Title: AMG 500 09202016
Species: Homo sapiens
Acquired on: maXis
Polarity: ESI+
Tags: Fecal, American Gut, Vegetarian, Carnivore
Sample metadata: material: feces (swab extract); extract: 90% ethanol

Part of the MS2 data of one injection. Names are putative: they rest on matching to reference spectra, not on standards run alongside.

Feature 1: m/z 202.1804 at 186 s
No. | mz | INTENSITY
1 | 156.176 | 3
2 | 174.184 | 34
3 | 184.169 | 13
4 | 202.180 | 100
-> C11H24NO2+; most likely C11H23NO2 as [M+H]+. No structure assigned.
Possible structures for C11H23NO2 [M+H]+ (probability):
- CCCCCCCCN(C=O)CCO (in silico) (18%)
- not listed (82%)
Annotated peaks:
- 202.180: C11H24NO2+ precursor
- 184.169: C11H22NO+ (loss of H2O)
- 174.184: C10H24NO+ (loss of CO)

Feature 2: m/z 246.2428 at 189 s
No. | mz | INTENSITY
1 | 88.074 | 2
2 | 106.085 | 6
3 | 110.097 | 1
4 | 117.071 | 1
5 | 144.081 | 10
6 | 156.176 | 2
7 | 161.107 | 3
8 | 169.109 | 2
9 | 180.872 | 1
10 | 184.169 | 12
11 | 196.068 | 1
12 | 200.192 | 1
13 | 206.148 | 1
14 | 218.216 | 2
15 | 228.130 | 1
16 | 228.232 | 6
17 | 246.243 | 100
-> The ion is C14H32NO2+.
Possible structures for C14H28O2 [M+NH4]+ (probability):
- Myristic acid, CCCCCCCCCCCCCC(=O)O (30%)
- not listed (70%)
Annotated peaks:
- 246.243: C14H32NO2+ precursor
- 228.232: C14H30NO+ (loss of H2O)
- 184.169: C11H22NO+ (loss of C3H10O)
- 110.097: C7H12N+
- 106.085: C4H12NO2+

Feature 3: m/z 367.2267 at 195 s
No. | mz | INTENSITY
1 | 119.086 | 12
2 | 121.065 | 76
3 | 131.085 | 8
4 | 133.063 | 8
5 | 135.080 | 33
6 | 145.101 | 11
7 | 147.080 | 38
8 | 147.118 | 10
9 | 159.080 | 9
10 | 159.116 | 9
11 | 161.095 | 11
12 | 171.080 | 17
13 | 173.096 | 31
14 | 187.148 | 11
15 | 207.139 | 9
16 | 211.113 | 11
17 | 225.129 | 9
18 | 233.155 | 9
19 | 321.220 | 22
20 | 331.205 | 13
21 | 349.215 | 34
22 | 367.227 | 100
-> The ion is C24H31O3+. Class: Steroids and steroid derivatives.
Annotated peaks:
- 367.227: C24H31O3+ precursor
- 349.215: C24H29O2+ (loss of H2O)
- 331.205: C24H27O+ (loss of 2 H2O)
- 233.155: C15H21O2+
- 187.148: C14H19+
- 173.096: C12H13O+
- 171.080: C12H11O+
- 161.095: C11H13O+
- 159.116: C12H15+
- 159.080: C11H11O+
- 147.080: C10H11O+
- 145.101: C11H13+
- 135.080: C9H11O+
- 131.085: C10H11+
- 121.065: C8H9O+
- 119.086: C9H11+

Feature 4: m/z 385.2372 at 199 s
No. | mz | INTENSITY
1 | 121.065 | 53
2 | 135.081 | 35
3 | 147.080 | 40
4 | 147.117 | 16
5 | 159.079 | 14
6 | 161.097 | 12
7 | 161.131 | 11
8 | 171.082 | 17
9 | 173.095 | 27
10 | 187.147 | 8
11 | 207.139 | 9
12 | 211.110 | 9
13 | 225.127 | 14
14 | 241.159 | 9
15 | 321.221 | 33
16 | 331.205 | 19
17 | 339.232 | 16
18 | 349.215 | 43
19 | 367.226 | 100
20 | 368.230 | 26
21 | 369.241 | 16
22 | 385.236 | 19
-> The ion is C24H33O4+.
Annotated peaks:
- 385.236: C24H33O4+ precursor
- 367.226: C24H31O3+ (loss of H2O)
- 349.215: C24H29O2+ (loss of 2 H2O)
- 339.232: C23H31O2+ (loss of CH2O2)
- 331.205: C24H27O+ (loss of 3 H2O)
- 321.221: C23H29O+ (loss of CH2O2 + H2O)
- 241.159: C17H21O+
- 225.127: C16H17O+
- 173.095: C12H13O+
- 161.097: C11H13O+
- 159.079: C11H11O+
- 147.117: C11H15+
- 147.080: C10H11O+
- 135.081: C9H11O+
- 121.065: C8H9O+

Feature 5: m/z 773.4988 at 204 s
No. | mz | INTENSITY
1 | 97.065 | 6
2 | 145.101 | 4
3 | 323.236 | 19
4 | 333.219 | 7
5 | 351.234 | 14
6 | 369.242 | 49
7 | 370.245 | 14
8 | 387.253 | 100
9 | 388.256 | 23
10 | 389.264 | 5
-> The ion is C48H69O8+.
Annotated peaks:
- 387.253: C24H35O4+
- 369.242: C24H33O3+
- 323.236: C23H31O+
- 145.101: C11H13+
- 97.065: C6H9O+

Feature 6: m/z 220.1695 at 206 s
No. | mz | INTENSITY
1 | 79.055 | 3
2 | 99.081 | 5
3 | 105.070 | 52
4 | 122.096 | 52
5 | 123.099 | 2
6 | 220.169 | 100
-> C14H22NO+; most likely C14H21NO as [M+H]+. No structure assigned.
Possible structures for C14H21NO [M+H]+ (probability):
- 3-methyl-N-(2-phenylethyl)pentanamide, CCC(C)CC(=O)NCCc1ccccc1 (13%)
- Phenylethylamide 219.2, CCCCCC(=O)NCCc1ccccc1 (9%)
- not listed (78%)
Annotated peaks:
- 220.169: C14H22NO+ precursor
- 122.096: C8H12N+ (loss of C6H10O)
- 105.070: C8H9+
- 99.081: C6H11O+
- 79.055: C6H7+

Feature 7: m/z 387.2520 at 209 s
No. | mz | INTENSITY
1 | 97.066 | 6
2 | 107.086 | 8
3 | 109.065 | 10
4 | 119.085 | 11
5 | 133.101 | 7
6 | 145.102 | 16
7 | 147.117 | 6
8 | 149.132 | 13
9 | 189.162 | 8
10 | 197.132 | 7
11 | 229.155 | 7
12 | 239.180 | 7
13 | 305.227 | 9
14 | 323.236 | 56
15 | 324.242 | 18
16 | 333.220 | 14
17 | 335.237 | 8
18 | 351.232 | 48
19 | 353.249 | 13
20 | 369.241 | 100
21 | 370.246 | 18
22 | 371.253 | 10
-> The ion is C24H35O4+.
Annotated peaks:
- 369.241: C24H33O3+ (loss of H2O)
- 351.232: C24H31O2+ (loss of 2 H2O)
- 323.236: C23H31O+ (loss of CH2O2 + H2O)
- 305.227: C23H29+ (loss of CH6O4)
- 239.180: C18H23+
- 197.132: C15H17+
- 149.132: C11H17+
- 147.117: C11H15+
- 145.102: C11H13+
- 133.101: C10H13+
- 119.085: C9H11+
- 109.065: C7H9O+
- 107.086: C8H11+
- 97.066: C6H9O+

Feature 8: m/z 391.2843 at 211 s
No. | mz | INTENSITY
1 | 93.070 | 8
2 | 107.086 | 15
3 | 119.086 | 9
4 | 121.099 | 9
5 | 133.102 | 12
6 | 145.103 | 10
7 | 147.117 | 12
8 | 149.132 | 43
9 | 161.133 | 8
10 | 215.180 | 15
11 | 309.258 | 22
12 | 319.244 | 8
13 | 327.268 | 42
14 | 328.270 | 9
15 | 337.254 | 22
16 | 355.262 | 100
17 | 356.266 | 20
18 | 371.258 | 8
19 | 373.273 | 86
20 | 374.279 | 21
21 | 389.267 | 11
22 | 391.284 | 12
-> C24H39O4+; most likely C24H38O4 as [M+H]+. No structure assigned.
Possible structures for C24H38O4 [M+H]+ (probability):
- 12-Ketolithocholic acid, CC(CCC(=O)O)C1CCC2C3CCC4CC(O)CCC4(C)C3CC(=O)C12C (21%)
- 3beta-Hydroxy-11-oxo-5beta-cholan-24-oic Acid, CC(CCC(=O)O)C1CCC2C3CCC4CC(O)CCC4(C)C3C(=O)CC12C (6%)
- 3a,7k-chenodeoxy-cholic-acid, CC(CCC(=O)O)C1CCC2C3C(=O)CC4CC(O)CCC4(C)C3CCC12C (6%)
- 7beta-Hydroxy-12-oxo-5beta-cholan-24-oic Acid, CC(CCC(=O)O)C1CCC2C3C(O)CC4CCCCC4(C)C3CC(=O)C12C (3%)
- not listed (64%)
Annotated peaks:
- 391.284: C24H39O4+ precursor
- 373.273: C24H37O3+ (loss of H2O)
- 355.262: C24H35O2+ (loss of 2 H2O)
- 337.254: C24H33O+ (loss of 3 H2O)
- 327.268: C23H35O+ (loss of CH2O2 + H2O)
- 309.258: C23H33+ (loss of CH6O4)
- 215.180: C16H23+
- 161.133: C12H17+
- 149.132: C11H17+
- 147.117: C11H15+
- 133.102: C10H13+
- 119.086: C9H11+
- 107.086: C8H11+
- 93.070: C7H9+

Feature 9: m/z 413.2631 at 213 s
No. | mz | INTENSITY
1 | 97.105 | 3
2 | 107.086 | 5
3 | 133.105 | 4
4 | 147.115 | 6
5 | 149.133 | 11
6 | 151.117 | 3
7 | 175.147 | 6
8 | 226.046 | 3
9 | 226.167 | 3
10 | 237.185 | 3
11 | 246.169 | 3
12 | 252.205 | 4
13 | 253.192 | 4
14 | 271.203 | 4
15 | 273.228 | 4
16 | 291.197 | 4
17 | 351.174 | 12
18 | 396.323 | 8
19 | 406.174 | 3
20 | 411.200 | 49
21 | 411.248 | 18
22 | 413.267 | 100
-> No confident match or formula.

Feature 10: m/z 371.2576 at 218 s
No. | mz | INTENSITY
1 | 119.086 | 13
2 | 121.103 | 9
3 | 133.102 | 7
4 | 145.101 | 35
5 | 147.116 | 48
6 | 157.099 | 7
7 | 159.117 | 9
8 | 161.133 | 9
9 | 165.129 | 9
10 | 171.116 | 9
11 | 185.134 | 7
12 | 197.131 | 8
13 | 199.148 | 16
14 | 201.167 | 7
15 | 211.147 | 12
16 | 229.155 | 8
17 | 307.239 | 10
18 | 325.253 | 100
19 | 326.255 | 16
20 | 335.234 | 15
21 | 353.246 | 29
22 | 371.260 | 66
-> The ion is C24H35O3+.
Possible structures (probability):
- 3,12-Diketocholanic acid, CC(CCC(=O)O)C1CCC2C3CCC4CC(=O)CCC4(C)C3CC(=O)C12C as [M+H-H2O]+ (38%)
- 3-alpha-7-beta-12-keto, CC(CCC(=O)O)C1CCC2C3C(O)CC4CC(O)CCC4(C)C3CC(=O)C12C as [M+H-2H2O]+ (3%)
- not listed (59%)
Annotated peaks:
- 371.260: C24H35O3+ precursor
- 353.246: C24H33O2+ (loss of H2O)
- 325.253: C23H33O+ (loss of CH2O2)
- 211.147: C16H19+
- 199.148: C15H19+
- 171.116: C13H15+
- 161.133: C12H17+
- 159.117: C12H15+
- 145.101: C11H13+
- 133.102: C10H13+
- 119.086: C9H11+

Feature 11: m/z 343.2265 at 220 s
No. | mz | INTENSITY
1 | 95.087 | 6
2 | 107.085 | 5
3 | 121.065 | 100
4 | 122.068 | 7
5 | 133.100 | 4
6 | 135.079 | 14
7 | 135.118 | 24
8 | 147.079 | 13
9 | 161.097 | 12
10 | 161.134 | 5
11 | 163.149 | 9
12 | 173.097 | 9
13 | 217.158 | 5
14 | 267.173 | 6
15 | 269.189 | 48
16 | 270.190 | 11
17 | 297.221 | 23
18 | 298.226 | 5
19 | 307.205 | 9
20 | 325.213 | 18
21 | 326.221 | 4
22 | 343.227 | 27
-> C22H31O3+; most likely C22H30O3 as [M+H]+. No structure assigned.
Possible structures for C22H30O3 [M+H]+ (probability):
- 3-oxo-23,24-bisnorchola-1,4-dien-22-oate, CC(C(=O)O)C1CCC2C3CCC4=CC(=O)C=CC4(C)C3CCC12C (34%)
- not listed (66%)
Annotated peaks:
- 343.227: C22H31O3+ precursor
- 307.205: C22H27O+ (loss of 2 H2O)
- 297.221: C21H29O+ (loss of CH2O2)
- 269.189: C19H25O+ (loss of C3H6O2)
- 267.173: C19H23O+ (loss of C3H8O2)
- 217.158: C15H21O+
- 163.149: C12H19+
- 161.097: C11H13O+
- 133.100: C10H13+
- 121.065: C8H9O+
- 107.085: C8H11+

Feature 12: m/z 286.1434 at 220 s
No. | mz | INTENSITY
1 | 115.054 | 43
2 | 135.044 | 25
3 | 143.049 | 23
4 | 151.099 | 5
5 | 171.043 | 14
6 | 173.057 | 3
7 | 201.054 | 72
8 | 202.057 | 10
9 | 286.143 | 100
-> Piperine, C17H19NO3, [M+H]+, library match (level 2). SMILES O=C(C=CC=Cc1ccc2c(c1)OCO2)N1CCCCC1.
Annotated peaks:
- 286.143: C17H20NO3+ precursor
- 201.054: C12H9O3+ (loss of C5H11N)
- 143.049: C10H7O+
- 135.044: C8H7O2+
- 115.054: C9H7+

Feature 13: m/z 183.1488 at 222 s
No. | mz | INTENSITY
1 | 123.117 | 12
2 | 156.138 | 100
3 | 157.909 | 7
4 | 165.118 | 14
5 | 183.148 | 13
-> C10H19N2O+; most likely C10H18N2O as [M+H]+. No structure assigned.
Annotated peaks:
- 183.148: C10H19N2O+ precursor
- 156.138: C9H18NO+ (loss of HCN)
- 123.117: C9H15+ (loss of CH4N2O)

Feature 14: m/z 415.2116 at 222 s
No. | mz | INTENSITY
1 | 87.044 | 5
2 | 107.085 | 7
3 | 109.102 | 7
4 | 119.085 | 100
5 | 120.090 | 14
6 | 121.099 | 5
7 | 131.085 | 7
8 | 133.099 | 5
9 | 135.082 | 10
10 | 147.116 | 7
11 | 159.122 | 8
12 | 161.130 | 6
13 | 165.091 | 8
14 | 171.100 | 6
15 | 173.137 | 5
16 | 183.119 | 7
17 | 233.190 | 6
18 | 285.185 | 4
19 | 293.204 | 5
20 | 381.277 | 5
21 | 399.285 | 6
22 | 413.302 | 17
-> C24H31O6+; most likely C24H30O6 as [M+H]+. No structure assigned.
Possible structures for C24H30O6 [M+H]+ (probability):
- Austinoneol, C=C1C2(C)CC3=C(C)C4(C=CC(=O)OC4(C)C)CCC3(C)C1(C(=O)OC)C(=O)C2O (32%)
- not listed (68%)
Annotated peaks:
- 285.185: C19H25O2+
- 233.190: C16H25O+
- 165.091: C10H13O2+
- 147.116: C11H15+
- 131.085: C10H11+
- 119.085: C9H11+
- 107.085: C8H11+
- 87.044: C4H7O2+

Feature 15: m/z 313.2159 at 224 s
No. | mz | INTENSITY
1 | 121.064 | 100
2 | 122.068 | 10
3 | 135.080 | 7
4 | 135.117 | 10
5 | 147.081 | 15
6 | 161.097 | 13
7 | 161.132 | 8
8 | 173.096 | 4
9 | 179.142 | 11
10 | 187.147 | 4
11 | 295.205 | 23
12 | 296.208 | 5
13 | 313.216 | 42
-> C21H29O2+; most likely C21H28O2 as [M+H]+. No structure assigned.
Possible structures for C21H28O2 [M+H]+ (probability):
- Delta(1)-progesterone, CC(=O)C1CCC2C3CCC4=CC(=O)C=CC4(C)C3CCC12C (48%)
- CCCC12CCC3C(CCC4=CC(=O)C=CC43C)C1CCC2=O (5%)
- 18-hydroxypregna-1,4,20-trien-3-one, C=CC1CCC2C3CCC4=CC(=O)C=CC4(C)C3CCC12CO (5%)
- not listed (42%)
Annotated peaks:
- 313.216: C21H29O2+ precursor
- 295.205: C21H27O+ (loss of H2O)
- 187.147: C14H19+
- 179.142: C12H19O+
- 173.096: C12H13O+
- 161.132: C12H17+
- 161.097: C11H13O+
- 147.081: C10H11O+
- 135.117: C10H15+
- 135.080: C9H11O+
- 121.064: C8H9O+

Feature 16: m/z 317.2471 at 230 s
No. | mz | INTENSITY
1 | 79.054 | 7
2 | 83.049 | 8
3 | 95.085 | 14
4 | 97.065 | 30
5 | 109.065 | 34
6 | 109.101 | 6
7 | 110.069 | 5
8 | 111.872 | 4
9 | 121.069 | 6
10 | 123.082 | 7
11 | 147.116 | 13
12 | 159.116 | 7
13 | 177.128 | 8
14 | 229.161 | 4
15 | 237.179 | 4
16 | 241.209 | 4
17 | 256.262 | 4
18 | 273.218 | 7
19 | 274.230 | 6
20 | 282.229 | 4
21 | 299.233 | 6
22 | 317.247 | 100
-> The ion is C21H33O2+.
Possible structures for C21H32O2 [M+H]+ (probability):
- 20-hydroxypregn-4-en-3-one, CC(O)C1CCC2C3CCC4=CC(=O)CCC4(C)C3CCC12C (25%)
- Calusterone, CC1CC2=CC(=O)CCC2(C)C2CCC3(C)C(CCC3(C)O)C12 (20%)
- Ethyltestosterone, CCC1(O)CCC2C3CCC4=CC(=O)CCC4(C)C3CCC21C (7%)
- CC1CC2C3CCC4=CC(=O)CCC4(C)C3CCC2(C)C1(C)O (4%)
- not listed (44%)
Annotated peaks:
- 317.247: C21H33O2+ precursor
- 274.230: C19H30O+•
- 177.128: C12H17O+
- 159.116: C12H15+
- 147.116: C11H15+
- 109.101: C8H13+
- 109.065: C7H9O+
- 97.065: C6H9O+
- 95.085: C7H11+
- 83.049: C5H7O+
- 79.054: C6H7+

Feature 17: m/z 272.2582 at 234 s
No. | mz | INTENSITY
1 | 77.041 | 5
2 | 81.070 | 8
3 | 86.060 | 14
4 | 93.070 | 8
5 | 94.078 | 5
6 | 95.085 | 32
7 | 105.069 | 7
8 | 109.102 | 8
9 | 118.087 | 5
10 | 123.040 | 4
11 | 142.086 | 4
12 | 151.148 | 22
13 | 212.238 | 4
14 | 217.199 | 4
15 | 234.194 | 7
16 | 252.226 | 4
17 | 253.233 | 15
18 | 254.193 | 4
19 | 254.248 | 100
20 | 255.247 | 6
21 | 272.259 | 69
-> The ion is C16H34NO2+.
Annotated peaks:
- 272.259: C16H34NO2+ precursor
- 254.248: C16H32NO+ (loss of H2O)
- 212.238: C14H30N+ (loss of C2H4O2)
- 118.087: C5H12NO2+
- 109.102: C8H13+
- 105.069: C8H9+
- 95.085: C7H11+
- 93.070: C7H9+
- 86.060: C4H8NO+
- 81.070: C6H9+

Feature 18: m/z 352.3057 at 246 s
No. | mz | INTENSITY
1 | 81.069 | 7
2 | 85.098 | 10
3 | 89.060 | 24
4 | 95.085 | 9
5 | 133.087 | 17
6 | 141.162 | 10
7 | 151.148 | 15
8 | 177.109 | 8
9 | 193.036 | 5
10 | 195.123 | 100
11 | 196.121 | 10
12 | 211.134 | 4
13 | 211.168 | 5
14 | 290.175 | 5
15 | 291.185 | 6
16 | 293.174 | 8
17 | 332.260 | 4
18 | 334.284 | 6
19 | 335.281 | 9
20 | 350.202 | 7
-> The ion is C18H42NO5+. This ion alone may not settle the call.
Annotated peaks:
- 195.123: C8H19O5+
- 151.148: C11H19+
- 95.085: C7H11+
- 81.069: C6H9+

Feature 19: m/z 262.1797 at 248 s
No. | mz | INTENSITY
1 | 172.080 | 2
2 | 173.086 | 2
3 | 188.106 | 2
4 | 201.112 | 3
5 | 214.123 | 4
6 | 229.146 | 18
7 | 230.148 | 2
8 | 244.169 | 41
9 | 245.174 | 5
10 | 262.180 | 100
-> C16H24NO2+; most likely C16H23NO2 as [M+H]+. No structure assigned.
Annotated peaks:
- 262.180: C16H24NO2+ precursor
- 244.169: C16H22NO+ (loss of H2O)
- 229.146: C15H19NO+•
- 214.123: C14H16NO+ (loss of C2H8O)
- 188.106: C12H14NO+ (loss of C4H10O)

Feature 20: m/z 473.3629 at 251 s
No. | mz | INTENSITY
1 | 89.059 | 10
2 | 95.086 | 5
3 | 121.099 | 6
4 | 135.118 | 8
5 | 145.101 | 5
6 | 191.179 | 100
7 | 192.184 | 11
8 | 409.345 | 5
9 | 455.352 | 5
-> C30H49O4+; most likely C30H48O4 as [M+H]+. No structure assigned.
Possible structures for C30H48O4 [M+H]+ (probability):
- Maslinic acid, CC1(C)CCC2(C(=O)O)CCC3(C)C(=CCC4C5(C)CC(O)C(O)C(C)(C)C5CCC43C)C2C1 (30%)
- Corosolic acid, CC1CCC2(C(=O)O)CCC3(C)C(=CCC4C5(C)CC(O)C(O)C(C)(C)C5CCC43C)C2C1C (10%)
- mesembryanthemoidigenic acid, CC1(CO)CCC2(C(=O)O)CCC3(C)C(=CCC4C5(C)CCC(O)C(C)(C)C5CCC43C)C2C1 (10%)
- Pomolic acid, CC1CCC2(C(=O)O)CCC3(C)C(=CCC4C5(C)CCC(O)C(C)(C)C5CCC43C)C2C1(C)O (8%)
- 20beta-hydroxyursolic acid, CC1C2C3=CCC4C5(C)CCC(O)C(C)(C)C5CCC4(C)C3(C)CCC2(C(=O)O)CCC1(C)O (7%)
- not listed (35%)
Annotated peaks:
- 455.352: C30H47O3+ (loss of H2O)
- 409.345: C29H45O+ (loss of CH2O2 + H2O)
- 191.179: C14H23+
- 145.101: C11H13+
- 135.118: C10H15+
- 95.086: C7H11+

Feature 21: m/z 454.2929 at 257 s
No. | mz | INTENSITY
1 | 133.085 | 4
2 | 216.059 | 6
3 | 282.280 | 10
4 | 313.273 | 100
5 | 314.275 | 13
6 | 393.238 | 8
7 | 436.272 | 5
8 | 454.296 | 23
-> lysophosphatidylethanolamine; LPE 16:0; C21H44NO7P; [M+H]+.
Annotated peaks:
- 454.296: C21H45NO7P+ precursor
- 313.273: C19H37O3+
- 282.280: C18H36NO+
- 133.085: C6H13O3+

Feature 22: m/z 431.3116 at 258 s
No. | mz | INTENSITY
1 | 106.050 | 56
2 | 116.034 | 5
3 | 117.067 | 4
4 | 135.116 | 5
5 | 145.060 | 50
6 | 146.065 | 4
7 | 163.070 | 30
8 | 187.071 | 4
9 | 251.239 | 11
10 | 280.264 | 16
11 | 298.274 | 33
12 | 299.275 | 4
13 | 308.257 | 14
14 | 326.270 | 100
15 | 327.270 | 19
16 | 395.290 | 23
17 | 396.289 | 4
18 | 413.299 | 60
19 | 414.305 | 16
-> C22H43N2O6+; most likely C22H42N2O6 as [M+H]+. No structure assigned.
Possible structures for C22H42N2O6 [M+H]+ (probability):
- N-3-hydroxy-13-methyl-hexadecanoyl glycyl-serine, CC(C)CCCCCCCCCCCC(O)CC(=O)NCC(=O)NC(CO)C(=O)O (46%)
- CCCCCCCCCCCCCCC(O)CC(=O)NCC(=O)NC(CO)C(=O)O (in silico) (4%)
- not listed (50%)
Annotated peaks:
- 413.299: C22H41N2O5+ (loss of H2O)
- 395.290: C22H39N2O4+ (loss of 2 H2O)
- 326.270: C19H36NO3+
- 308.257: C19H34NO2+
- 298.274: C18H36NO2+
- 280.264: C18H34NO+
- 187.071: C7H11N2O4+
- 145.060: C5H9N2O3+
- 135.116: C10H15+
- 117.067: C4H9N2O2+
- 116.034: C4H6NO3+
- 106.050: C3H8NO3+

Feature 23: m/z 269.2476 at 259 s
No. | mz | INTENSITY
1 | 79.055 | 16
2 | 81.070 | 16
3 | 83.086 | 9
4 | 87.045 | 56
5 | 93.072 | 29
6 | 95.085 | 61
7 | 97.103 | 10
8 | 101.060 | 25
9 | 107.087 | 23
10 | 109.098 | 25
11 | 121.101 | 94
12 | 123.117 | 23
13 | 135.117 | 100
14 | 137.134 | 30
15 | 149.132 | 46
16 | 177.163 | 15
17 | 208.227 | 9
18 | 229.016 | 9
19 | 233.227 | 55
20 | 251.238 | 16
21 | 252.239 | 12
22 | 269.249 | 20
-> The ion is C17H33O2+.
Annotated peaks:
- 269.249: C17H33O2+ precursor
- 233.227: C17H29+ (loss of 2 H2O)
- 135.117: C10H15+
- 123.117: C9H15+
- 121.101: C9H13+
- 101.060: C5H9O2+
- 95.085: C7H11+
- 87.045: C4H7O2+
- 83.086: C6H11+
- 81.070: C6H9+
- 79.055: C6H7+

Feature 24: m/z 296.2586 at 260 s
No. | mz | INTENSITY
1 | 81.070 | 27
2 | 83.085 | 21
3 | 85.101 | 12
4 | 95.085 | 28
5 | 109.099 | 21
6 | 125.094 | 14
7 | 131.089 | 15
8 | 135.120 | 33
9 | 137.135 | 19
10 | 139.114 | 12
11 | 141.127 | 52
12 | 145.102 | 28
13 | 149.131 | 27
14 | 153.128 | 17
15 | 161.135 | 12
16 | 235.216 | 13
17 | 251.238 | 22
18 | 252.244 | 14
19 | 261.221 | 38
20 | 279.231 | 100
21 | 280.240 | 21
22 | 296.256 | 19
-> The ion is C18H34NO2+.
Annotated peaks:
- 296.256: C18H34NO2+ precursor
- 279.231: C18H31O2+ (loss of NH3)
- 261.221: C18H29O+ (loss of H2O + NH3)
- 251.238: C17H31O+ (loss of CH3NO)
- 153.128: C10H17O+
- 141.127: C9H17O+
- 95.085: C7H11+
- 85.101: C6H13+
- 83.085: C6H11+
- 81.070: C6H9+

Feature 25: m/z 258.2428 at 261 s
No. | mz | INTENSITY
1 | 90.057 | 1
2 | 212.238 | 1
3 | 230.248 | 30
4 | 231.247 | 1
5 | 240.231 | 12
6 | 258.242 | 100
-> C15H32NO2+; most likely C15H31NO2 as [M+H]+. No structure assigned.
Annotated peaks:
- 258.242: C15H32NO2+ precursor
- 240.231: C15H30NO+ (loss of H2O)
- 230.248: C14H32NO+ (loss of CO)
- 212.238: C14H30N+ (loss of CH2O2)
